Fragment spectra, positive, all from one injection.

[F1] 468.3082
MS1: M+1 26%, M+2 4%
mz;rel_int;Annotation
327.2891;100;C20H39O3+
62.0599;12;C2H8NO+
296.2947;7;C19H38NO+
328.2926;7;
155.0101;6;C3H8O5P+
133.0858;3;
89.0596;3;
88.1120;3;
283.1739;3;
407.2555;3;
216.0626;2;
95.0851;2;
109.1007;2;
177.1119;2;
97.1008;2;
142.0262;2;
81.0697;1;
57.0697;1;
198.0524;1;
83.0853;1;
71.0854;1;
102.1275;1;
123.1161;1;
What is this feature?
Level 3: LPE 17:0 | C22H46NO7P | [M+H]+. The spectrum gives chain length, not branching or attachment site. Elutes at 220 s. CE 30.

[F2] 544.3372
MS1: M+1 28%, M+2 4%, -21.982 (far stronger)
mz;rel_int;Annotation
485.2637;100;C23H43NaO7P+
104.1067;80;C5H14NO+
146.9814;17;C2H5NaO4P+
544.3364;13;C26H52NNaO7P+ (precursor)
86.0962;10;C5H12N+
486.2669;9;
339.2881;7;C21H39O3+
441.2397;1;
102.1277;1;
Best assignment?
Lipid LPC 18:1 (C26H52NO7P, [M+Na]+), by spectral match. Belongs to lysophosphatidylcholine. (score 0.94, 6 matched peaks). Elutes at 197 s. CE 30.

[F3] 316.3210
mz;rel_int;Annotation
298.3097;100;C19H40NO+
60.0443;62;C2H6NO+
111.0439;56;
316.3206;41;C19H42NO2+ (precursor)
81.0694;32;C6H9+
99.0452;30;
57.9600;30;
292.9247;29;
Which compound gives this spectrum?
The ion is C19H42NO2+. Elutes at 198 s. CE 30.
Possible structures for C19H41NO2 [M+H]+ (probability): 0.16 2-(methylamino)octadecane-1,3-diol, CCCCCCCCCCCCCCCC(O)C(CO)NC; 0.84 other

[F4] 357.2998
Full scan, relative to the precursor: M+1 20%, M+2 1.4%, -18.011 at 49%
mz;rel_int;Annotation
247.2414;100;C18H31+
265.2524;89;C18H33O+
339.2902;73;
121.1006;68;C9H13+
135.1166;68;C10H15+
95.0852;49;C7H11+
109.1009;45;C8H13+
149.1321;44;C11H17+
81.0697;41;C6H9+
97.1010;35;C7H13+
69.0697;34;C5H9+
83.0854;32;C6H11+
163.1482;25;C12H19+
57.0698;24;C4H9+
67.0542;23;C5H7+
107.0855;22;C8H11+
123.1167;21;C9H15+
111.1167;19;C8H15+
71.0855;18;C5H11+
177.1636;17;C13H21+
165.1637;15;C12H21+
97.0650;14;C6H9O+
93.0697;12;C7H9+
85.1010;12;C6H13+
151.1479;12;C11H19+
137.1321;11;C10H17+
111.0796;8;C7H11O+
139.1117;7;C9H15O+
Best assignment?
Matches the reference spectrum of MG 18:1: C21H40O4, ion [M+H]+. Compound class: monoacylglycerol. Elutes at 208 s. CE 30.

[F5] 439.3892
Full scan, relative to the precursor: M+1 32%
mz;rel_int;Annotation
439.3891;100;C26H51N2O3+ (precursor)
380.3147;45;C23H42NO3+
88.1119;9;C5H14N+
265.2535;8;
109.1010;7;C8H13+
133.0861;6;
60.0807;5;C3H10N+
70.0651;5;C4H8N+
151.1488;5;
275.1597;5;
71.0858;4;C5H11+
212.9269;4;
266.0733;4;
95.0858;4;C7H11+
65.9132;4;
What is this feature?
The ion is C26H51N2O3+. Elutes at 213 s. CE 30.

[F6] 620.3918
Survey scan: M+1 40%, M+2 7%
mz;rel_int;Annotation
184.0733;100;C5H15NO4P+
620.3903;5;C31H59NO9P+ (precursor)
86.0962;3;
185.0764;1;
What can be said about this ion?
The ion is C31H59NO9P+. Class: Glycerophospholipids. Elutes at 206 s. CE 30.

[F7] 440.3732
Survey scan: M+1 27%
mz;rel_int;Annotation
440.3731;100;C26H50NO4+ (precursor)
85.0282;68;C4H5O2+
60.0807;10;C3H10N+
381.2983;4;C23H41O4+
144.1018;3;C7H14NO2+
269.1753;2;
95.0854;2;
57.0698;2;
135.1170;1;
279.2692;1;
297.2054;1;
69.0697;1;
97.1010;1;
283.1906;1;
109.1011;1;
163.1478;1;
81.0697;1;
311.2217;1;
71.0855;1;
325.2352;1;
255.1583;1;
83.0855;1;
159.0644;1;
157.0493;1;
241.1436;1;
85.1008;1;
261.2581;1;
137.1321;1;
Which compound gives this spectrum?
Level 3: CAR 19:1 | C26H49NO4 | [M+H]+. Double-bond position and branching are not determined. Elutes at 220 s. CE 30.

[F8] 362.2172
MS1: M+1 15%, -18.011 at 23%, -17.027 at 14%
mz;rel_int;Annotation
99.0437;100;C5H7O2+
97.0647;86;C6H9O+
113.0595;62;C6H9O2+
101.0594;50;C5H9O2+
115.0748;47;C6H11O2+
57.0335;39;C3H5O+
53.9562;30;
352.0555;28;
257.2038;27;
Annotation?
The ion is C17H32NO7+. Elutes at 202 s. CE 30.

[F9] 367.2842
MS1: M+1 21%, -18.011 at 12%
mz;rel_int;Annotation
367.2837;100;C22H39O4+ (precursor)
95.0856;42;C7H11+
69.0696;32;C5H9+
109.1012;31;C8H13+
97.1009;27;C7H13+
81.0699;27;C6H9+
83.0853;25;C6H11+
121.1011;25;C9H13+
137.1326;17;C10H17+
What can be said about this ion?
The ion is C22H39O4+. Elutes at 209 s. CE 30.

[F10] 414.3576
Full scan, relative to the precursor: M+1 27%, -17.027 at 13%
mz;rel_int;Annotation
414.3573;100;C24H48NO4+ (precursor)
85.0282;88;C4H5O2+
355.2827;17;C21H39O4+
119.0856;11;C9H11+
60.0806;9;C3H10N+
268.7529;4;
81.0803;4;
116.1081;4;
197.0480;3;
Annotation?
Level 3: CAR 17:0 | C24H47NO4 | [M+H]+. Elutes at 198 s. CE 30.

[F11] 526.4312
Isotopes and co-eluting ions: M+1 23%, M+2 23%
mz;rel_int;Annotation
133.0857;100;
89.0596;95;
327.2020;26;
177.1124;21;
88.1121;11;
71.0853;10;C5H11+
123.1170;9;C9H15+
462.7646;8;
85.1009;8;C6H13+
106.0476;7;
390.0462;7;
89.0089;7;
161.1431;7;
What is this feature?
Ion C27H60NO8+, likely [M+NH4]+ of C27H56O8; structure open. Class: Organooxygen compounds. Elutes at 217 s. CE 30.
Possible structures for C27H56O8 [M+NH4]+ (probability): 0.19 CCCCCCCCCCCCCOCCOCCOCCOCCOCCOCCOCCO; 0.10 CCCCCCCCCCCC(C)OCCOCCOCCOCCOCCOCCOCCO (in silico); 0.71 other

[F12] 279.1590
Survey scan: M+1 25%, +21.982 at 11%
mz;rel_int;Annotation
149.0231;100;C8H5O3+
150.0265;3;
121.1003;3;
92.1174;3;
72.9775;3;
185.9065;3;
123.9251;2;
61.0434;2;
192.9457;2;
Annotation?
Ion C16H23O4+, likely [M+H]+ of C16H22O4; structure open. Class: Benzene and substituted derivatives. Elutes at 218 s. CE 30.
Possible structures for C16H22O4 [M+H]+ (probability): 0.26 Dibutyl phthalate, CCCCOC(=O)c1ccccc1C(=O)OCCCC; 0.05 Octyl hydrogen phthalate, CCCCCCCCOC(=O)c1ccccc1C(=O)O; 0.03 Diisobutyl phthalate, CC(C)COC(=O)c1ccccc1C(=O)OCC(C)C; 0.66 other

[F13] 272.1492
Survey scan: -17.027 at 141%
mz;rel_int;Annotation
167.1070;100;C10H15O2+
111.0442;74;C6H7O2+
255.1234;46;
109.0651;32;C7H9O+
256.8593;29;
What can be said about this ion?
The ion is C13H22NO5+. Elutes at 200 s. CE 30.

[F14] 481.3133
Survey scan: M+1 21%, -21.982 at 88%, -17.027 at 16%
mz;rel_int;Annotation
481.3139;100;C25H46NaO7+ (precursor)
421.2915;49;C23H42NaO5+
59.0603;5;
365.2680;4;C22H37O4+
369.9201;3;
83.0851;3;C6H11+
89.0593;3;
123.1171;3;C9H15+
109.1013;3;C8H13+
77.0816;3;
Identity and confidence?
Ion C25H46NaO7+, likely [M+Na]+ of C25H46O7; structure open. Elutes at 222 s. CE 30.

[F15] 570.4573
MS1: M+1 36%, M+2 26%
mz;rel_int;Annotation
89.0595;100;C4H9O2+
133.0856;83;C6H13O3+
177.1120;31;C8H17O4+
371.2281;16;
104.1071;11;
511.2896;10;
372.7194;10;
88.1117;10;
68.0977;8;
111.1037;7;
What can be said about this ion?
Ion C29H64NO9+, likely [M+NH4]+ of C29H60O9; structure open. Class: Organooxygen compounds. Elutes at 214 s. CE 30.
Possible structures for C29H60O9 [M+NH4]+ (probability): 0.26 CCCCCCCCCCCC(C)OCCOCCOCCOCCOCCOCCOCCOCCO; 0.14 CCCCCCCCCCCCCOCCOCCOCCOCCOCCOCCOCCOCCO; 0.04 CCCCCCCCCCC(CC)OCCOCCOCCOCCOCCOCCOCCOCCO (in silico); 0.03 CCCCCCC(CCCCCC)OCCOCCOCCOCCOCCOCCOCCOCCO (in silico); 0.53 other

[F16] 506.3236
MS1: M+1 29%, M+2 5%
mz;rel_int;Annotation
365.3047;100;C23H41O3+
88.1118;8;C5H14N+
366.3096;7;
95.0856;6;C7H11+
109.1011;4;C8H13+
69.0698;4;
123.1161;4;
81.0696;4;
97.1013;3;
107.0850;3;
97.0646;3;
121.1008;3;
111.0802;2;
59.0604;2;
83.0855;2;
480.4774;2;
334.3110;2;
67.0539;2;
275.0026;2;
Which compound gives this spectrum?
LPE 20:2, C25H48NO7P, [M+H]+; lysophosphatidylethanolamine by its class-specific fragments. Elutes at 210 s. CE 30.

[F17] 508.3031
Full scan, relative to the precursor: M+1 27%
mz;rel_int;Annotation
367.2840;100;C22H39O4+
368.2876;7;
95.0856;4;C7H11+
83.0855;3;
97.1010;3;
308.2954;3;
265.2538;3;
69.0697;2;
81.0695;2;
121.1010;2;
135.1165;2;
88.1120;2;
109.1009;2;
111.1165;1;
123.1165;1;
151.1483;1;
184.0742;1;
113.0959;1;
Best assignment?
The ion is C24H47NO8P+. Class: Glycerophospholipids. Elutes at 210 s. CE 30.

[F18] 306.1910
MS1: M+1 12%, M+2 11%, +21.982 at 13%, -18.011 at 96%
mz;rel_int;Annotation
107.0703;100;C4H11O3+
71.0854;90;C5H11+
113.0596;79;C6H9O2+
66.0847;50;
66.9204;49;
Which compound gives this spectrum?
The ion is C14H28NO6+. Elutes at 203 s. CE 30.

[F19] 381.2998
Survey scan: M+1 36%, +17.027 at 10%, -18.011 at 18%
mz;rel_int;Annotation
381.2992;100;C23H41O4+ (precursor)
95.0853;55;C7H11+
109.1009;46;C8H13+
97.1011;39;C7H13+
83.0855;35;C6H11+
265.2532;31;
69.0698;30;C5H9+
135.1169;28;C10H15+
81.0698;28;C6H9+
123.1170;23;C9H15+
121.1013;22;C9H13+
111.1167;18;C8H15+
149.1327;16;C11H17+
55.0543;15;C4H7+
67.0543;14;C5H7+
247.2424;11;C18H31+
57.0700;11;C4H9+
163.1484;8;C12H19+
151.1479;8;C11H19+
177.1632;7;C13H21+
137.1322;7;C10H17+
113.0965;7;C7H13O+
71.0855;7;C5H11+
111.0804;6;C7H11O+
117.0547;6;C5H9O3+
199.8667;5;
109.9836;5;
What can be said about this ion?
The ion is C23H41O4+. Class: Glycerolipids. Elutes at 221 s. CE 30.

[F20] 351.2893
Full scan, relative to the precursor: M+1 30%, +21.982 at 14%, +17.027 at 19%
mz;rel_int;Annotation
111.1167;100;C8H15+
137.1329;82;C10H17+
123.1168;80;C9H15+
69.0700;79;C5H9+
109.1016;79;C8H13+
251.2375;78;
97.1010;68;C7H13+
111.0811;46;C7H11O+
201.8074;43;
165.1647;43;
139.1120;41;C9H15O+
81.0698;40;C6H9+
181.1589;39;C12H21O+
83.0854;36;C6H11+
107.0845;33;C8H11+
95.0856;31;C7H11+
97.0649;30;C6H9O+
129.1049;29;
Which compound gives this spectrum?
The ion is C22H39O3+. Elutes at 222 s. CE 30.

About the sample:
Acquired on: Thermo Orbitrap ID-X Tribrid
Method: positive mode lipidomics, C18
Run type: pooled QC
Sample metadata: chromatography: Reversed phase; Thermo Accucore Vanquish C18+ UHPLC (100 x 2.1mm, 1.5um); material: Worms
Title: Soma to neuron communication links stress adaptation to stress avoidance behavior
